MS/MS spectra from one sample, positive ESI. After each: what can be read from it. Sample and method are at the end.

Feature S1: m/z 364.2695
81.0701 34 C6H9+
91.0543 14 C7H7+
93.0700 100 C7H9+
95.0856 55 C7H11+
101.0597 20 C5H9O2+
107.0857 13 C8H11+
111.0442 53 C6H7O2+
125.0962 67 C8H13O+
129.0546 51 C6H9O3+
137.1323 13 C10H17+
143.0708 9 C7H11O3+
147.0653 23 C6H11O4+
157.1221 10 C9H17O2+
251.1643 16 C15H23O3+ (C3H15NO3 lost)
265.1793 16 C16H25O3+ (C2H13NO3 lost)
283.1907 50 C16H27O4+ (C2H11NO2 lost)
297.2057 9 C17H29O4+ (CH9NO2 lost)
300.2178 20 C16H30NO4+ (C2H8O2 lost)
Annotation: Ion formula C18H38NO6+; adduct and structure open. tR 602 s.

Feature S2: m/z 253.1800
81.0701 24 C6H9+ (C9H16O3 lost)
93.0700 33 C7H9+ (C8H16O3 lost)
95.0856 31 C7H11+ (C8H14O3 lost)
105.0700 42 C8H9+ (C7H16O3 lost)
107.0856 26 C8H11+ (C7H14O3 lost)
119.0856 52 C9H11+ (C6H14O3 lost)
133.1013 32 C10H13+ (C5H12O3 lost)
139.0754 26 C8H11O2+ (C7H14O lost)
147.0805 52
159.1170 20 C12H15+ (C3H10O3 lost)
161.0963 25
161.1326 100 C12H17+ (C3H8O3 lost)
175.1482 20 C13H19+ (C2H6O3 lost)
185.1326 30 C14H17+ (CH8O3 lost)
193.1588 32 C13H21O+ (C2H4O2 lost)
203.1432 61 C14H19O+ (CH6O2 lost)
221.1538 78 C14H21O2+ (CH4O lost)
253.1801 51 C15H25O3+ precursor
Annotation: Ion formula C15H25O3+; adduct and structure open. tR 618 s.

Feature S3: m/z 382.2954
95.0854 10 C7H11+
107.0856 29 C8H11+
109.1012 15 C8H13+
121.1013 15 C9H13+
131.0859 11 C10H11+
149.0963 30 C10H13O+
154.1227 50 C9H16NO+
167.1069 27 C10H15O2+
172.1334 60 C9H18NO2+
203.0837 25
261.1851 37
314.2478 22 C21H32NO+ (CH8O3 lost)
315.2319 20 C21H31O2+ (CH9NO2 lost)
319.2274 37 C20H31O3+ (C2H9NO lost)
332.2585 73 C21H34NO2+ (CH6O2 lost)
347.2586 10 C22H35O3+ (H2O + NH3 lost)
350.2693 100 C21H36NO3+ (CH4O lost)
382.2970 34 C22H40NO4+ precursor
Annotation: Ion formula C22H40NO4+; adduct and structure open. tR 603 s.

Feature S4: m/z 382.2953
81.0701 3
93.0699 2
95.0856 6 C7H11+
107.0856 2
109.1013 11 C8H13+
119.0856 4
137.0961 4
154.1228 100 C9H16NO+
172.1333 85 C9H18NO2+
175.1481 2
186.1493 5 C10H20NO2+ (C12H20O2 lost)
359.0286 2
364.2860 4
382.2969 4 C22H40NO4+ precursor
Annotation: Ion formula C22H40NO4+; adduct and structure open. tR 617 s.

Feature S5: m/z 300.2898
84.0811 2 C5H10N+
85.1012 2 C6H13+
89.0598 3
93.0703 1 C7H9+
95.0495 1 C6H7O+
95.0858 2 C7H11+
104.0707 22 C4H10NO2+ (C14H28 lost)
109.1015 2 C8H13+ (C10H25NO2 lost)
112.0758 23 C6H10NO+ (C12H28O lost)
133.0867 1
207.0960 4
255.1785 1
265.1448 2
265.1811 1
282.2083 2
282.2795 1 C18H36NO+ (H2O lost)
283.2828 2
300.2912 100 C18H38NO2+ precursor
Annotation: Likely formula C18H37NO2 ([M+H]+, ion C18H38NO2+). tR 593 s.

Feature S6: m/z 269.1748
81.0701 3
95.0856 8 C7H11+ (C8H14O4 lost)
107.0856 5 C8H11+ (C7H14O4 lost)
109.1013 19 C8H13+ (C7H12O4 lost)
125.0961 5 C8H13O+ (C7H12O3 lost)
135.0805 12 C9H11O+ (C6H14O3 lost)
137.0961 10 C9H13O+ (C6H12O3 lost)
139.0754 11 C8H11O2+ (C7H14O2 lost)
149.1326 13 C11H17+ (C4H8O4 lost)
151.1482 13 C11H19+ (C4H6O4 lost)
167.1430 8 C11H19O+ (C4H6O3 lost)
175.1482 4 C13H19+ (C2H6O4 lost)
191.1429 8 C13H19O+ (C2H6O3 lost)
193.1586 9 C13H21O+ (C2H4O3 lost)
195.1381 100 C12H19O2+ (C3H6O2 lost)
237.1487 5 C14H21O3+ (CH4O lost)
252.0971 9
269.1713 14
Annotation: Likely formula C15H24O4 ([M+H]+, ion C15H25O4+). tR 594 s.

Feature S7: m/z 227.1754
81.0702 3
83.0858 5 C6H11+ (C6H12N2O2 lost)
93.0700 3
95.0855 4
100.1122 100 C6H14N+ (C6H9NO2 lost)
107.0857 3
109.1015 3
121.1013 4
133.1013 3
149.1325 3
197.0964 2
209.1653 32 C12H21N2O+ (H2O lost)
210.1855 8
227.1759 55 C12H23N2O2+ precursor
Annotation: Ion formula C12H23N2O2+; adduct and structure open. tR 598 s.

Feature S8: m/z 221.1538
81.0701 18 C6H9+ (C8H12O2 lost)
93.0701 26 C7H9+ (C7H12O2 lost)
95.0490 12 C6H7O+ (C8H14O lost)
95.0856 21 C7H11+ (C7H10O2 lost)
105.0700 36 C8H9+ (C6H12O2 lost)
107.0855 23 C8H11+ (C6H10O2 lost)
119.0856 47 C9H11+ (C5H10O2 lost)
123.0807 13 C8H11O+ (C6H10O lost)
133.1013 22 C10H13+ (C4H8O2 lost)
147.0806 50 C10H11O+ (C4H10O lost)
159.1170 16 C12H15+ (C2H6O2 lost)
161.0963 28 C11H13O+ (C3H8O lost)
161.1326 89 C12H17+ (C2H4O2 lost)
175.1124 13 C12H15O+ (C2H6O lost)
175.1487 14 C13H19+ (CH2O2 lost)
185.1324 26 C14H17+ (2 H2O lost)
203.1432 56 C14H19O+ (H2O lost)
221.1534 100 C14H21O2+ precursor
Annotation: Ion formula C14H21O2+; adduct and structure open. tR 618 s.

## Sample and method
Source given for the study: environmental samples
Instrument: Q Exactive
Study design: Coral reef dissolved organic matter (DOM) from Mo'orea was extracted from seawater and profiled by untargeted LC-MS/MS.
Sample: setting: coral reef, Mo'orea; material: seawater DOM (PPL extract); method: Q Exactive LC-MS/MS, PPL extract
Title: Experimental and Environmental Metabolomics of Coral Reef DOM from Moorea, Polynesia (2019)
